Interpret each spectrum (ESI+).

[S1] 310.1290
large (above 50% of base peak): m/z 120.0810 [C8H10N+ (C7H10O6 lost)], 136.0754 [C8H10NO+ (C7H10O5 lost)]
medium (10-50%): m/z 165.0541 [C9H9O3+ (C6H11NO3 lost)], 264.1223 [C14H18NO4+ (CH2O2 lost)], 132.0809 [C9H10N+ (C6H10O6 lost)], 166.0872 [C9H12NO2+ (C6H8O4 lost)], 129.1048, 130.0647 [C9H8N+ (C6H12O6 lost)], 103.0526 [C8H7+], 195.1128, 123.0446 [C7H7O2+ (C8H13NO4 lost)], 178.0890, 246.1132 [C14H16NO3+ (CH2O2 + H2O lost)], 162.0898, 156.0754, 292.1184 [C15H18NO5+ (H2O lost)], 105.0702 [C8H9+], 144.0799 [C10H10N+ (C5H10O6 lost)], 163.0984 [C7H15O4+ (C8H5NO2 lost)], 265.1225, 158.0918, 193.1014
Interpretation: The ion is C15H20NO6+. Class: Carboxylic acids and derivatives. Estimated probability 0.99. tR 0.6 min.
Candidates for C15H21NO7 [M+H-H2O]+, with the chance of each: O=CC(NC(Cc1ccccc1)C(=O)O)C(O)C(O)C(O)CO 27%; other 73%

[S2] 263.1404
large (above 50% of base peak): m/z 120.0808 [C8H10N+ (C6H9NO3 lost)]
medium (10-50%): m/z 103.0539 [C8H7+ (C6H12N2O3 lost)], 231.0720
small (below 10%): m/z 144.0784, 148.0773 [C9H10NO+ (C5H9NO2 lost)], 156.0799 [C11H10N+ (C3H9NO3 lost)], 121.0835, 130.0646 [C9H8N+ (C5H11NO3 lost)], 159.0888, 218.0676, 246.0928, 110.0687, 142.0662 [C10H8N+ (C4H11NO3 lost)], 175.0267, 139.0903, 146.0792, 133.0808, 204.0854
Interpretation: C14H19N2O3+; most likely C14H18N2O3 as [M+H]+. No structure assigned. Class: Carboxylic acids and derivatives. Estimated probability 0.90. tR 1.4 min.

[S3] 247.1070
large (above 50% of base peak): m/z 156.0801 [C11H10N+ (C2H5NO3 lost)]
medium (10-50%): m/z 129.0681, 128.0615, 144.0811 [C10H10N+ (C3H5NO3 lost)], 170.0597 [C11H8NO+ (C2H7NO2 lost)], 174.0882, 132.0825 [C9H10N+ (C4H5NO3 lost)], 130.0659 [C9H8N+ (C4H7NO3 lost)], 129.1053, 118.0647 [C8H8N+ (C5H7NO3 lost)], 146.0593 [C9H8NO+ (C4H7NO2 lost)], 185.0786, 120.0807 [C8H10N+ (C5H5NO3 lost)], 154.0644 [C11H8N+ (C2H7NO3 lost)], 160.0757 [C10H10NO+ (C3H5NO2 lost)], 161.0727 [C9H9N2O+ (C4H6O2 lost)], 131.0703, 155.0715 [C8H11O3+ (C5H4N2 lost)]
small (below 10%): m/z 117.0561 [C5H9O3+ (C8H6N2 lost)], 167.0724 [C9H11O3+ (C4H4N2 lost)], 157.0885, 184.0713
Interpretation: C13H15N2O3+; most likely C13H14N2O3 as [M+H]+. No structure assigned. Estimated probability 0.91. tR 1.6 min.
Candidates for C13H14N2O3 [M+H]+, with the chance of each: O=C(O)C1Cc2c([nH]c3ccccc23)C(CO)N1 38%; 3-(2-acetyl-1H-indol-3-yl)-2-aminopropanoic acid, CC(=O)c1[nH]c2ccccc2c1CC(N)C(=O)O 4%; 3-(3-acetylindol-3-yl)-2-aminopropanoic acid, CC(=O)C1(CC(N)C(=O)O)C=Nc2ccccc21 3%; other 55%

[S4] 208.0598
large (above 50% of base peak): m/z 162.0551 [C9H8NO2+ (CH2O2 lost)]
medium (10-50%): m/z 144.0440 [C9H6NO+ (CH2O2 + H2O lost)], 116.0491, 134.0597 [C8H8NO+ (C2H2O3 lost)], 163.0572
small (below 10%): m/z 145.0477, 148.0389 [C8H6NO2+ (C2H4O2 lost)]
Interpretation: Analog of 2-oxo-1,2,3,4-tetrahydroquinoline-4-carboxylic acid (O=C1CC(C(=O)O)c2ccccc2N1); mass difference +15.9949, +O. 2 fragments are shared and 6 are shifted. Likely C10H9NO4, observed as [M+H]+. Probably an extra oxygen (hydroxylated or oxidized form); the site is not known. The formula is firmer than the structure. tR 1.9 min.

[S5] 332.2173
large (above 50% of base peak): m/z 173.1284 [C8H17N2O2+ (C7H13NO3 lost)]
medium (10-50%): m/z 188.0697, 128.1057 [C7H14NO+], 187.1441 [C9H19N2O2+ (C6H11NO3 lost)], 130.0661 [C9H8N+], 129.1018 [C6H13N2O+], 120.0810 [C8H10N+], 116.0708 [C5H10NO2+], 225.1034, 101.0706 [C4H9N2O+], 189.0777 [C8H13O5+ (C7H17N3 lost)], 146.0616 [C9H8NO+ (C6H22N2O4 lost)], 174.1314
small (below 10%): m/z 159.0915 [C10H11N2+ (C5H19NO5 lost)], 205.0945, 132.1002, 157.1340 [C8H17N2O+ (C7H13NO4 lost)], 187.1057, 144.0793, 110.0722 [C5H8N3+], 210.0770, 169.0763 [C11H9N2+ (C4H21NO5 lost)]
Interpretation: C15H30N3O5+; most likely C15H29N3O5 as [M+H]+. No structure assigned. Estimated probability 0.91. tR 2.3 min.
Candidates for C15H29N3O5 [M+H]+, with the chance of each: Thr-Val-Leu, CC(C)CC(NC(=O)C(NC(=O)C(N)C(C)O)C(C)C)C(=O)O 12%; Thr-Val-Ile, CCC(C)C(NC(=O)C(NC(=O)C(N)C(C)O)C(C)C)C(=O)O 7%; other 81%

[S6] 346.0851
large (above 50% of base peak): m/z 212.0369, 135.0554 [C7H7N2O+]
medium (10-50%): m/z 187.1070, 346.0854 [C16H16N3O4S+ (precursor)], 107.0729, 141.1015, 313.1058, 150.0544 [C8H8NO2+ (C8H8N2O2S lost)], 180.0114 [C8H6NO2S+ (C8H10N2O2 lost)], 201.1220, 142.0860, 200.1392, 166.0184 [C4H8NO4S+ (C12H8N2 lost)], 127.0855 [C6H11N2O+], 186.1235, 213.0396, 155.1158, 181.0723
small (below 10%): m/z 183.1117, 152.0693 [C8H10NO2+ (C8H6N2O2S lost)], 156.1009, 122.0596 [C7H8NO+]
Interpretation: C16H16N3O4S+; most likely C16H15N3O4S as [M+H]+. No structure assigned. Estimated probability 0.91. tR 2.5 min.
Candidates for C16H15N3O4S [M+H]+, with the chance of each: COc1c(C(=O)O)cnc(CSc2nc3ccc(O)cc3[nH]2)c1C (in silico) 19%; other 81%

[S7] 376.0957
large (above 50% of base peak): m/z 165.0658 [C8H9N2O2+], 212.0368, 196.0300
medium (10-50%): m/z 376.0947 [C17H18N3O5S+ (precursor)], 135.0664 [C5H11O4+], 107.0722 [C4H11O3+], 181.0068 [C7H5N2O2S+ (C10H13NO3 lost)], 343.1173, 150.0463, 181.0738, 213.0391, 136.0757 [C8H10NO+], 215.1409, 129.1003, 198.0222 [C8H8NO3S+ (C9H10N2O2 lost)], 166.0660, 197.0374
small (below 10%): m/z 180.0635 [C4H10N3O5+ (C13H8S lost)], 180.0105, 110.0697 [C5H8N3+], 328.0922 [C16H14N3O5+ (CH4S lost)], 119.0488 [C8H7O+]
Interpretation: C17H18N3O5S+; most likely C17H17N3O5S as [M+H]+. No structure assigned. Estimated probability 0.90. tR 2.7 min.

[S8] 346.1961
large (above 50% of base peak): m/z 187.1075 [C8H15N2O3+ (C7H13NO3 lost)]
medium (10-50%): m/z 142.0860 [C7H12NO2+], 201.1230 [C9H17N2O3+ (C6H11NO3 lost)], 212.0367, 169.0962 [C8H13N2O2+ (C7H15NO4 lost)], 127.0868 [C6H11N2O+], 135.0544 [C7H7N2O+], 141.1024 [C7H13N2O+], 188.1091, 211.0843, 156.1008 [C8H14NO2+ (C7H14N2O4 lost)]
small (below 10%): m/z 183.1091, 129.1023 [C6H13N2O+], 166.0850 [C9H12NO2+ (C6H16N2O4 lost)], 283.1077, 196.0393, 246.1414, 116.0706 [C5H10NO2+], 195.0888, 212.0917 [C10H14NO4+ (C5H14N2O2 lost)], 330.0895, 110.0724 [C5H8N3+]
Interpretation: C15H28N3O6+; most likely C15H27N3O6 as [M+H]+. No structure assigned. Estimated probability 0.95. tR 2.7 min.

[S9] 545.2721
large (above 50% of base peak): m/z 223.1545, 251.1494, 110.0707 [C5H8N3+]
medium (10-50%): m/z 178.1322, 187.1085 [C8H15N2O3+], 545.2681 [C26H37N6O7+ (precursor)], 380.2061, 200.1382, 233.1639, 224.1570, 136.0749 [C8H10NO+], 215.1390 [C10H19N2O3+], 120.0812 [C8H10N+], 138.0662 [C6H8N3O+], 129.1017 [C6H13N2O+], 263.1346 [C9H19N4O5+], 543.2748
small (below 10%): m/z 295.1307, 143.1189 [C7H15N2O+], 111.0750, 173.1291 [C8H17N2O2+], 228.1340 [C10H18N3O3+]
Interpretation: C26H37N6O7+; most likely C26H36N6O7 as [M+H]+. No structure assigned. Estimated probability 0.96. tR 2.9 min.
Candidates for C26H36N6O7 [M+H]+, with the chance of each: CCC(C)C(NC(=O)C(N)Cc1cnc[nH]1)C(=O)NC(Cc1ccccc1)C(=O)NC(CCC(=O)O)C(=O)O (in silico) 5%; CC(C)CC(NC(=O)C(N)Cc1cnc[nH]1)C(=O)NC(Cc1ccccc1)C(=O)NC(CCC(=O)O)C(=O)O (in silico) 5%; other 90%

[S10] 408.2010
large (above 50% of base peak): m/z 163.0750 [C10H11O2+], 147.0434 [C9H7O2+]
medium (10-50%): m/z 120.0808, 161.0595 [C10H9O2+], 189.0910 [C12H13O2+], 323.1952, 230.1369 [C11H20NO4+ (C10H10O3 lost)], 123.0436 [C7H7O2+], 181.0862 [C10H13O3+], 201.1243, 136.0761, 137.0591 [C8H9O2+], 271.0975, 164.1064 [C10H14NO+], 107.0484 [C7H7O+], 164.0778, 299.1282 [C18H19O4+ (C3H11NO3 lost)], 135.0797 [C9H11O+], 165.0549 [C9H9O3+], 119.0488 [C8H7O+], 143.1182, 129.1012
Interpretation: The ion is C21H30NO7+. Estimated probability 0.95. tR 3.0 min.

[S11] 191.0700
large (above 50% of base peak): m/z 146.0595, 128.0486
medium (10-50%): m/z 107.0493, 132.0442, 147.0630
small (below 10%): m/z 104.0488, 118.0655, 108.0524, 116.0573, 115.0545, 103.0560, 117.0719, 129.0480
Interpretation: No annotation. tR 3.0 min.

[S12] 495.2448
large (above 50% of base peak): m/z 203.1025 [C8H15N2O4+], 277.1181 [C14H17N2O4+], 166.0857 [C9H12NO2+], 183.1126 [C9H15N2O2+], 120.0804 [C8H10N+], 173.1295 [C8H17N2O2+]
medium (10-50%): m/z 129.1012 [C6H13N2O+], 231.1056, 136.0767 [C8H10NO+], 466.2713, 201.1238 [C9H17N2O3+], 312.1521, 140.0694, 213.0879 [C9H13N2O4+], 278.1196, 185.0908 [C8H13N2O3+], 128.1077 [C7H14NO+], 263.1740, 295.1263, 230.1413, 212.1252 [C6H18N3O5+], 138.0896
Interpretation: C23H35N4O8+; most likely C23H34N4O8 as [M+H]+. No structure assigned. Estimated probability 0.93. tR 3.0 min.
Candidates for C23H34N4O8 [M+H]+, with the chance of each: CC(C)C(N)C(=O)NC(C(=O)NC(CCC(=O)O)C(=O)NC(Cc1ccccc1)C(=O)O)C(C)O (in silico) 17%; other 83%

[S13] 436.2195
large (above 50% of base peak): m/z 120.0805 [C8H10N+], 177.1020 [C10H13N2O+]
medium (10-50%): m/z 205.0966 [C11H13N2O2+], 129.1015 [C6H13N2O+], 175.1079 [C7H15N2O3+], 136.0750 [C8H10NO+], 121.0829, 118.0855 [C5H12NO2+], 110.0712 [C5H8N3+], 232.1290 [C9H18N3O4+], 242.1133 [C10H16N3O4+ (C10H14N2O2 lost)]
small (below 10%): m/z 215.1397 [C10H19N2O3+], 116.0708 [C5H10NO2+], 178.1036, 217.0984 [C12H13N2O2+], 150.0874 [C4H12N3O3+], 186.1213, 273.1299, 173.1271, 137.0782, 216.1427, 115.0493
Interpretation: C20H30N5O6+; most likely C20H29N5O6 as [M+H]+. No structure assigned. Class: Polypeptides. Estimated probability 0.95. tR 3.3 min.
Candidates for C20H29N5O6 [M+H]+, with the chance of each: CC(C)C(NC(=O)CNC(=O)CNC(=O)C(Cc1ccccc1)NC(=O)CN)C(=O)O (in silico) 20%; other 80%

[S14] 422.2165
large (above 50% of base peak): m/z 163.0749 [C10H11O2+], 137.0593 [C8H9O2+], 189.0903 [C12H13O2+], 161.0589 [C10H9O2+]
medium (10-50%): m/z 207.1013 [C12H15O3+], 147.0433 [C9H7O2+], 181.0842, 136.0756, 162.0652, 107.0486 [C7H7O+], 120.0808, 161.0957 [C11H13O+], 285.1094, 311.1284 [C19H19O4+ (C3H13NO3 lost)], 151.0752 [C9H11O2+], 119.0486 [C8H7O+], 164.0778, 129.1005, 179.0701 [C10H11O3+], 187.1072, 255.1077, 135.0812 [C9H11O+]
Interpretation: The ion is C22H32NO7+. Estimated probability 0.99. tR 3.4 min.

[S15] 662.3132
large (above 50% of base peak): m/z 263.1381
medium (10-50%): m/z 289.1489, 215.1024, 264.1425, 190.0807, 129.1020 [C6H13N2O+], 400.1802, 187.1084 [C8H15N2O3+], 215.1396 [C10H19N2O3+], 187.1424, 272.1230, 301.1144, 166.0857, 201.1226 [C9H17N2O3+], 662.3110 [C30H44N7O10+ (precursor)], 136.0765 [C8H10NO+], 372.1856, 197.1315 [C15H17+], 216.1337 [C9H18N3O3+]
small (below 10%): m/z 243.1316 [C6H19N4O6+], 186.1197, 283.1067
Interpretation: C30H44N7O10+; most likely C30H43N7O10 as [M+H]+. No structure assigned. Estimated probability 0.94. tR 3.4 min.
Candidates for C30H43N7O10 [M+H]+, with the chance of each: CC(C)C(N)C(=O)NC(CC(=O)O)C(=O)NCC(=O)NC(CCC(N)=O)C(=O)N1CCCC1C(=O)NC(Cc1ccccc1)C(=O)O (in silico) 20%; other 80%

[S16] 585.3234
large (above 50% of base peak): m/z 229.1537
medium (10-50%): m/z 230.1557, 357.1770, 228.1348 [C10H18N3O3+], 244.0928 [C9H14N3O5+]
small (below 10%): m/z 171.1128 [C8H15N2O2+], 201.1227 [C9H17N2O3+], 585.3157, 227.1023, 329.1801, 229.1170, 216.0991 [C8H14N3O4+], 215.1395 [C10H19N2O3+], 187.0699, 189.0878, 183.1498 [C10H19N2O+], 120.0821 [C8H10N+], 116.0709 [C5H10NO2+], 187.1428
Interpretation: C26H45N6O9+; most likely C26H44N6O9 as [M+H]+. No structure assigned. Estimated probability 0.92. tR 3.4 min.

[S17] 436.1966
large (above 50% of base peak): m/z 161.0596 [C10H9O2+], 203.0700 [C12H11O3+], 149.0587 [C9H9O2+], 285.1126 [C17H17O4+ (C5H13NO4 lost)], 137.0595 [C8H9O2+], 147.0434 [C9H7O2+]
medium (10-50%): m/z 195.0641 [C10H11O4+], 327.1218 [C19H19O5+ (C3H11NO3 lost)], 221.0797 [C12H13O4+], 325.1047 [C19H17O5+ (C3H13NO3 lost)], 120.0801, 316.1516, 150.0661, 297.1119, 129.1014, 162.0654, 119.0490 [C8H7O+], 233.0797 [C13H13O4+], 136.0739, 204.0733, 328.1280, 107.0486 [C7H7O+]
Interpretation: The ion is C22H30NO8+. Estimated probability 0.94. tR 3.5 min.

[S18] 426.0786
large (above 50% of base peak): m/z 328.1109 [C17H18N3O2S+ (H2O4S lost)], 179.0265 [C8H7N2OS+]
medium (10-50%): m/z 295.1295 [C14H19N2O5+ (C3HNOS2 lost)], 161.0710 [C9H9N2O+], 329.1124, 198.0573, 280.1091, 180.0456, 136.0759 [C8H10NO+], 149.0710 [C8H9N2O+], 165.0244, 346.1213 [C17H20N3O3S+ (SO3 lost)], 294.1236, 166.0844, 120.0819 [C8H10N+], 138.0901 [C8H12NO+], 150.0902 [C9H12NO+], 129.1016 [C6H13N2O+], 229.1553
small (below 10%): m/z 296.1353, 148.0738, 110.0710 [C5H8N3+]
Interpretation: C17H20N3O6S2+; most likely C17H19N3O6S2 as [M+H]+. No structure assigned. Class: Benzimidazoles. Estimated probability 0.92. tR 3.9 min.

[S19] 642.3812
large (above 50% of base peak): m/z 325.1864, 187.1068, 343.1969, 242.1498 [C11H20N3O3+], 438.2715
medium (10-50%): m/z 197.1277 [C10H17N2O2+], 214.1544 [C10H20N3O2+], 196.1443 [C10H18N3O+], 456.2775, 225.1228 [C11H17N2O3+], 308.1614, 300.1929, 394.2471, 215.1371, 307.1782, 326.1769, 243.1510, 224.1409 [C11H18N3O2+], 187.1441 [C9H19N2O2+], 169.1314, 136.0778 [C8H10NO+], 393.2515
Interpretation: C29H52N7O9+; most likely C29H51N7O9 as [M+H]+. No structure assigned. Estimated probability 0.93. tR 4.0 min.

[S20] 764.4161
large (above 50% of base peak): m/z 258.1081, 534.2534, 405.2149, 292.1286, 136.0758 [C8H10NO+], 249.1584, 277.1535, 633.3223, 421.1703
medium (10-50%): m/z 535.2568, 357.1752, 230.1144, 520.2397, 488.2698, 101.0708 [C4H9N2O+], 406.2165, 240.0979, 339.1636, 259.1112, 470.2603, 764.4194 [C36H58N7O11+ (precursor)], 201.1250 [C9H17N2O3+]
Interpretation: C36H58N7O11+; most likely C36H57N7O11 as [M+H]+. No structure assigned. Estimated probability 0.96. tR 4.0 min.

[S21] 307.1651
large (above 50% of base peak): m/z 164.0699 [C9H10NO2+ (C7H13NO2 lost)], 136.0758 [C8H10NO+ (C8H13NO3 lost)], 138.0912 [C8H12NO+ (C8H11NO3 lost)]
medium (10-50%): m/z 166.0867 [C9H12NO2+ (C7H11NO2 lost)], 126.0910 [C7H12NO+ (C9H11NO3 lost)], 180.1024 [C10H14NO2+ (C6H9NO2 lost)], 291.1703, 123.0665 [C4H11O4+ (C12H12N2 lost)], 120.0793 [C8H10N+ (C8H13NO4 lost)], 261.1022, 152.0696 [C8H10NO2+ (C8H13NO2 lost)]
small (below 10%): m/z 181.1062, 174.0647, 124.0755 [C7H10NO+ (C9H13NO3 lost)], 165.0754, 122.0605 [C7H8NO+ (C9H15NO3 lost)], 130.0628, 149.0614 [C9H9O2+ (C7H14N2O2 lost)], 213.1206, 107.0493 [C7H7O+], 137.0786, 143.0774
Interpretation: The ion is C16H23N2O4+. Estimated probability 0.98. tR 4.2 min.

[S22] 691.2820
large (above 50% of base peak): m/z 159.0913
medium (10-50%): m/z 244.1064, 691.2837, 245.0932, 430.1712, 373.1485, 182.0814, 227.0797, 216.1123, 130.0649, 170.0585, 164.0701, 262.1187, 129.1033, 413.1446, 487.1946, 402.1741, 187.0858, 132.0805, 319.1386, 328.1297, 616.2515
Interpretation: Not annotated. tR 4.2 min.

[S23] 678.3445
large (above 50% of base peak): m/z 286.1395, 229.1185, 201.1230 [C9H17N2O3+]
medium (10-50%): m/z 357.2106, 385.2075, 129.1023 [C6H13N2O+], 157.0955, 166.0865 [C9H12NO2+], 120.0811 [C8H10N+], 294.1441, 456.2471, 357.1745, 287.1412, 343.1619, 386.2126, 171.1121 [C8H15N2O2+], 229.1498, 180.0995, 279.1336
small (below 10%): m/z 228.1346 [C10H18N3O3+], 215.1382, 182.0797
Interpretation: C31H48N7O10+; most likely C31H47N7O10 as [M+H]+. No structure assigned. Estimated probability 0.93. tR 4.5 min.
Candidates for C31H47N7O10 [M+H]+, with the chance of each: CC(C)CC(N)C(=O)NC(CC(=O)O)C(=O)NCC(=O)NC(C(=O)NC(C)C(=O)NCC(=O)NC(Cc1ccccc1)C(=O)O)C(C)C (in silico) 10%; other 90%

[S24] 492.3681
large (above 50% of base peak): m/z 474.3583 [C29H48NO4+ (H2O lost)]
medium (10-50%): m/z 475.3607, 128.0703 [C6H10NO2+]
small (below 10%): m/z 476.3642
Interpretation: C29H50NO5+; most likely C29H49NO5 as [M+H]+. No structure assigned. Estimated probability 0.91. tR 5.1 min.

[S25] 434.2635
large (above 50% of base peak): m/z 434.2649 [C23H36N3O5+ (precursor)], 180.1018 [C10H14NO2+], 309.1807 [C16H25N2O4+ (C7H11NO lost)], 263.1746 [C15H23N2O2+ (C8H13NO3 lost)], 194.1049
medium (10-50%): m/z 168.1014 [C9H14NO2+], 291.1697 [C16H23N2O3+ (C7H13NO2 lost)], 108.0809 [C7H10N+], 310.1857, 181.1043, 126.0893, 388.2553, 264.1777, 159.0908 [C10H11N2+], 321.1799 [C17H25N2O4+ (C6H11NO lost)], 303.1703 [C17H23N2O3+ (C6H13NO2 lost)], 166.0854 [C9H12NO2+], 134.0960 [C9H12N+], 292.1695, 179.0894
small (below 10%): m/z 432.3369, 308.1741
Interpretation: The ion is C23H36N3O5+. Estimated probability 0.94. tR 5.1 min.

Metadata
Organisms in the study include: Homo sapiens, Rattus norvegicus
Mass spectrometer: maXis
Preparation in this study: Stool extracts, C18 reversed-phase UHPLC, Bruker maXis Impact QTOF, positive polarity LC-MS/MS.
Material: stool
Method: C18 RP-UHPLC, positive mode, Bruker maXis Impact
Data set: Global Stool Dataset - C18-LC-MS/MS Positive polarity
Keywords: Stool
Repository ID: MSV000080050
